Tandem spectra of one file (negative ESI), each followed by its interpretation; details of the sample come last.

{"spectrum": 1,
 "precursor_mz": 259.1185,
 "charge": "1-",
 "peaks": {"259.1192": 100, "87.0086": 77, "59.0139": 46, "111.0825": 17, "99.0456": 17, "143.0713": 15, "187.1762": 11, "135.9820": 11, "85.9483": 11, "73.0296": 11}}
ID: Composition C12H19O6-; not identified further. RT = 10.1 min Energy setting: 30.
Assigned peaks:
- 59.0139 C2H3O2-
- 73.0296 C3H5O2-
- 87.0086 C3H3O3-
- 99.0456 C5H7O2-
- 111.0825 C7H11O-
- 143.0713 C7H11O3-
- 259.1192 precursor

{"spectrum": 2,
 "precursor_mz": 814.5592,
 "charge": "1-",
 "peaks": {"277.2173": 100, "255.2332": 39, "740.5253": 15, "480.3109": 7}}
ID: Head-group and chain ions give phosphatidylcholine: PC 16:0_18:3, C42H78NO8P, [M+CH3COO]-. RT = 10.1 min Energy setting: 30.
Assigned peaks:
- 255.2332 C16H31O2-
- 277.2173 C18H29O2-
- 480.3109 C23H47NO7P-
- 740.5253 C41H75NO8P- (C3H6O2 lost)

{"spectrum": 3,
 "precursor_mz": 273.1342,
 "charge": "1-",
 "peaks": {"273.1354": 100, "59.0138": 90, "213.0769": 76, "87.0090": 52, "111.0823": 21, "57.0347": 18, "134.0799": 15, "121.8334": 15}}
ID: Composition C13H21O6-; not identified further. RT = 10.1 min Energy setting: 30.
Assigned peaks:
- 57.0347 C3H5O-
- 59.0138 C2H3O2-
- 87.0090 C3H3O3-
- 111.0823 C7H11O-
- 213.0769 C10H13O5- (C3H8O lost)
- 273.1354 precursor

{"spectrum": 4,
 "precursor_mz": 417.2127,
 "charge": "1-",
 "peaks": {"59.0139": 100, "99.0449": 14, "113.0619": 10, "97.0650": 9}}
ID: Composition C20H33O9-; not identified further. RT = 10.1 min Energy setting: 30.
Assigned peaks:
- 59.0139 C2H3O2-
- 97.0650 C6H9O-
- 99.0449 C5H7O2-

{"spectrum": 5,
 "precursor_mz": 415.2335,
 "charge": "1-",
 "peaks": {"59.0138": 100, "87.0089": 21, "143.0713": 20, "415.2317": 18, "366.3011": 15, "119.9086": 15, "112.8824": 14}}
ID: Composition C21H35O8-; not identified further. RT = 10.1 min Energy setting: 30.
Assigned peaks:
- 59.0138 C2H3O2-
- 87.0089 C3H3O3-
- 143.0713 C7H11O3-
- 415.2317 precursor

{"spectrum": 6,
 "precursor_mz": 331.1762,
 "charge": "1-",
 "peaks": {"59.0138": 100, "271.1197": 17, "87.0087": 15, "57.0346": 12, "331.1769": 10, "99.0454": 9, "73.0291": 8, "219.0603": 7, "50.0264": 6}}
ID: Composition C16H27O7-; not identified further. RT = 10.1 min Energy setting: 30.
Assigned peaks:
- 57.0346 C3H5O-
- 59.0138 C2H3O2-
- 73.0291 C3H5O2-
- 87.0087 C3H3O3-
- 99.0454 C5H7O2-
- 271.1197 C13H19O6- (C3H8O lost)
- 331.1769 precursor

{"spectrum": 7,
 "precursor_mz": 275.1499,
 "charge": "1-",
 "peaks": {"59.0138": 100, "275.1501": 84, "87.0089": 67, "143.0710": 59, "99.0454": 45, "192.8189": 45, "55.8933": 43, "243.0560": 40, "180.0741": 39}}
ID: Composition C13H23O6-; not identified further. RT = 10.1 min Energy setting: 30.
Assigned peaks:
- 59.0138 C2H3O2-
- 87.0089 C3H3O3-
- 99.0454 C5H7O2-
- 143.0710 C7H11O3-
- 275.1501 precursor

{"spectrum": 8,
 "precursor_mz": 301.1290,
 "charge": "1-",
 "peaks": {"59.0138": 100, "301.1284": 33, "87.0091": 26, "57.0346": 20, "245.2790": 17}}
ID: Composition C14H21O7-; not identified further. RT = 10.1 min Energy setting: 30.
Assigned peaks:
- 57.0346 C3H5O-
- 59.0138 C2H3O2-
- 87.0091 C3H3O3-
- 301.1284 precursor

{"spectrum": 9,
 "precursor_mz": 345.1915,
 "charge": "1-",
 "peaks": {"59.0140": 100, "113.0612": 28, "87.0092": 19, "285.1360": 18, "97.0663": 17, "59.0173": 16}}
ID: Composition C17H29O7-; not identified further. RT = 10.1 min Energy setting: 30.
Assigned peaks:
- 59.0140 C2H3O2-
- 87.0092 C3H3O3-
- 97.0663 C6H9O-
- 113.0612 C6H9O2-

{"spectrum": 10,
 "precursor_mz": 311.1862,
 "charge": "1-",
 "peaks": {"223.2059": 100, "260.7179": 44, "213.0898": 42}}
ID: Composition C17H27O5-; not identified further. RT = 10.1 min Energy setting: 30.
Assigned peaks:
- 223.2059 C15H27O- (C2O4 lost)

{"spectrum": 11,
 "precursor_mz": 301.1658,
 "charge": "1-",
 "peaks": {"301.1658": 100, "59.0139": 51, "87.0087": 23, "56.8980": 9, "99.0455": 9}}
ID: Composition C15H25O6-; not identified further. RT = 10.2 min Energy setting: 30.
Assigned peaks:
- 59.0139 C2H3O2-
- 87.0087 C3H3O3-
- 99.0455 C5H7O2-
- 301.1658 precursor

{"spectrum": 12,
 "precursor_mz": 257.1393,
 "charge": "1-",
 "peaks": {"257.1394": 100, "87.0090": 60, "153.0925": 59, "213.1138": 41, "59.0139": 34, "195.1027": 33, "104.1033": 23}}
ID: Composition C13H21O5-; not identified further. RT = 10.2 min Energy setting: 30.
Assigned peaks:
- 59.0139 C2H3O2-
- 87.0090 C3H3O3-
- 153.0925 C9H13O2-
- 195.1027 C11H15O3- (C2H6O2 lost)
- 213.1138 C11H17O4- (C2H4O lost)
- 257.1394 precursor

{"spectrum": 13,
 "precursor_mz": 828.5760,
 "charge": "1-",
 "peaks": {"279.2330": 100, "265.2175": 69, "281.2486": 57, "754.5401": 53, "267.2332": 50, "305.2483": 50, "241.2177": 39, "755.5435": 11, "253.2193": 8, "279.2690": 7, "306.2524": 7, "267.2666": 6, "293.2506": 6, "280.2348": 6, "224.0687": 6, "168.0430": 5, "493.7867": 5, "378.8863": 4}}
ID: Fragments are those of a phosphatidylcholine. Mass fits PC 35:3, C43H80NO8P, as [M+CH3COO]-. RT = 10.2 min Energy setting: 30.
Assigned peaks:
- 168.0430 C4H11NO4P-
- 224.0687 C7H15NO5P-
- 241.2177 C15H29O2-
- 265.2175 C17H29O2-
- 267.2332 C17H31O2-
- 279.2330 C18H31O2-
- 279.2690 C19H35O-
- 281.2486 C18H33O2-
- 305.2483 C20H33O2-
- 754.5401 C42H77NO8P- (C3H6O2 lost)

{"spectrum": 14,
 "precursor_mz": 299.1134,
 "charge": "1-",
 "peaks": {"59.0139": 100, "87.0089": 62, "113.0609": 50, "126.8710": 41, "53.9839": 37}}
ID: Composition C14H19O7-; not identified further. RT = 10.2 min Energy setting: 30.
Assigned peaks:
- 59.0139 C2H3O2-
- 87.0089 C3H3O3-
- 113.0609 C6H9O2-

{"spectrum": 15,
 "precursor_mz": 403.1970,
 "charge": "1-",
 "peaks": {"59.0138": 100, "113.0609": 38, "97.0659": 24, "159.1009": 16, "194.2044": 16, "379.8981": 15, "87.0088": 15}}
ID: Composition C19H31O9-; not identified further. RT = 10.2 min Energy setting: 30.
Assigned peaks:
- 59.0138 C2H3O2-
- 87.0088 C3H3O3-
- 97.0659 C6H9O-
- 113.0609 C6H9O2-

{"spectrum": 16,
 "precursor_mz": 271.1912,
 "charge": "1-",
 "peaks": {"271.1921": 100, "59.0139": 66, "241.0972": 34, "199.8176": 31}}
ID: Composition C15H27O4-; not identified further. RT = 10.2 min Energy setting: 30.
Assigned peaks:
- 59.0139 C2H3O2-
- 271.1921 precursor

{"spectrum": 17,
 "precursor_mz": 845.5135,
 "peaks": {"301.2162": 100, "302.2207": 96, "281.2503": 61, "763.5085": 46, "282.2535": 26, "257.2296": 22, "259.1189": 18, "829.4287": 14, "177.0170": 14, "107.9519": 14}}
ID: Not annotated. RT = 10.2 min Energy setting: 30.

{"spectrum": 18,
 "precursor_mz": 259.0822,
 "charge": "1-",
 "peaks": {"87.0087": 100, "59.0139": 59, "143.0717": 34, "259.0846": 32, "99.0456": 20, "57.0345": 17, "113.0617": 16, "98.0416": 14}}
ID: Composition C11H15O7-; not identified further. RT = 10.2 min Energy setting: 30.
Assigned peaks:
- 57.0345 C3H5O-
- 59.0139 C2H3O2-
- 87.0087 C3H3O3-
- 99.0456 C5H7O2-
- 113.0617 C6H9O2-
- 143.0717 C7H11O3-
- 259.0846 precursor

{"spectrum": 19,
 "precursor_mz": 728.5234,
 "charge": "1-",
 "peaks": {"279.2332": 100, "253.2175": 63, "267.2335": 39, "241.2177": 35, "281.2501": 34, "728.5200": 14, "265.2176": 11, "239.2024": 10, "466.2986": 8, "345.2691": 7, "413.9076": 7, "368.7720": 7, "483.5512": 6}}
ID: Likely formula C40H76NO8P ([M-H]-, ion C40H75NO8P-). Class: Glycerophospholipids. RT = 10.2 min Energy setting: 30.
Assigned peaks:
- 239.2024 C15H27O2-
- 241.2177 C15H29O2-
- 253.2175 C16H29O2-
- 265.2176 C17H29O2-
- 267.2335 C17H31O2-
- 279.2332 C18H31O2-
- 728.5200 precursor

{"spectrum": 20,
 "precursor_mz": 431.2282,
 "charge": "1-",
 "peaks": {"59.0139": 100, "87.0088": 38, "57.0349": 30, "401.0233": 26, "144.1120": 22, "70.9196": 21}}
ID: Composition C21H35O9-; not identified further. RT = 10.2 min Energy setting: 30.
Assigned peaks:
- 57.0349 C3H5O-
- 59.0139 C2H3O2-
- 87.0088 C3H3O3-

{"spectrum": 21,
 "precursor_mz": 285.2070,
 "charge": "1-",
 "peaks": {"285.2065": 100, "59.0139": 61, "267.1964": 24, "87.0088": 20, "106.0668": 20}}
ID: Composition C16H29O4-; not identified further. RT = 10.2 min Energy setting: 30.
Assigned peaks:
- 59.0139 C2H3O2-
- 87.0088 C3H3O3-
- 267.1964 C16H27O3- (H2O lost)
- 285.2065 precursor

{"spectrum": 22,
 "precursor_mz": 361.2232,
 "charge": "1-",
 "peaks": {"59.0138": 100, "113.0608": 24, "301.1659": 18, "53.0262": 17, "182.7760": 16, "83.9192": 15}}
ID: Composition C18H33O7-; not identified further. RT = 10.2 min Energy setting: 30.
Assigned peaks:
- 59.0138 C2H3O2-
- 113.0608 C6H9O2-
- 301.1659 C15H25O6- (C3H8O lost)

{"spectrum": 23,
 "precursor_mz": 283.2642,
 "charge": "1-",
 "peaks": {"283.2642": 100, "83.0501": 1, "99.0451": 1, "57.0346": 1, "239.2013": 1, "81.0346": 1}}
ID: Composition C18H35O2-; not identified further. Class: Fatty Acyls. Possibly formed in the source. RT = 10.2 min Energy setting: 30.
Assigned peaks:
- 57.0346 C3H5O-
- 81.0346 C5H5O-
- 83.0501 C5H7O-
- 99.0451 C5H7O2-
- 239.2013 C15H27O2- (C3H8 lost)
- 283.2642 precursor

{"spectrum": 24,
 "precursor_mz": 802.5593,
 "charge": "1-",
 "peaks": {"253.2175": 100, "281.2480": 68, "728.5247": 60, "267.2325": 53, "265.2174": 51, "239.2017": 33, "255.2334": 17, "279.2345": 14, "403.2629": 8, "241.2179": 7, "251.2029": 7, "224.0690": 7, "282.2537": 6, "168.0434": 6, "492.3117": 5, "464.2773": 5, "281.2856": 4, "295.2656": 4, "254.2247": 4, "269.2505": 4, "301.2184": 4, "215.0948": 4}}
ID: Lipid: PC 33:2 (C41H78NO8P, [M+CH3COO]-). RT = 10.2 min Energy setting: 30.
Assigned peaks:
- 168.0434 C4H11NO4P-
- 224.0690 C7H15NO5P-
- 239.2017 C15H27O2-
- 241.2179 C15H29O2-
- 253.2175 C16H29O2-
- 255.2334 C16H31O2-
- 265.2174 C17H29O2-
- 267.2325 C17H31O2-
- 281.2480 C18H33O2-
- 281.2856 C19H37O-
- 403.2629 C21H40O5P-
- 464.2773 C22H43NO7P-
- 728.5247 C40H75NO8P- (C3H6O2 lost)

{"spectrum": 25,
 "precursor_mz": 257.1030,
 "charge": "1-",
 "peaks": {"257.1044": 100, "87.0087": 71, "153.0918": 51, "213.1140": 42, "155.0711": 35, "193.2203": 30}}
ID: Composition C12H17O6-; not identified further. RT = 10.2 min Energy setting: 30.
Assigned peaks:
- 87.0087 C3H3O3-
- 153.0918 C9H13O2-
- 155.0711 C8H11O3-
- 213.1140 C11H17O4- (CO2 lost)
- 257.1044 precursor

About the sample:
Instrument: Thermo Orbitrap ID-X Tribrid
Run type: pooled QC
Method: negative mode lipidomics, C18
Sample: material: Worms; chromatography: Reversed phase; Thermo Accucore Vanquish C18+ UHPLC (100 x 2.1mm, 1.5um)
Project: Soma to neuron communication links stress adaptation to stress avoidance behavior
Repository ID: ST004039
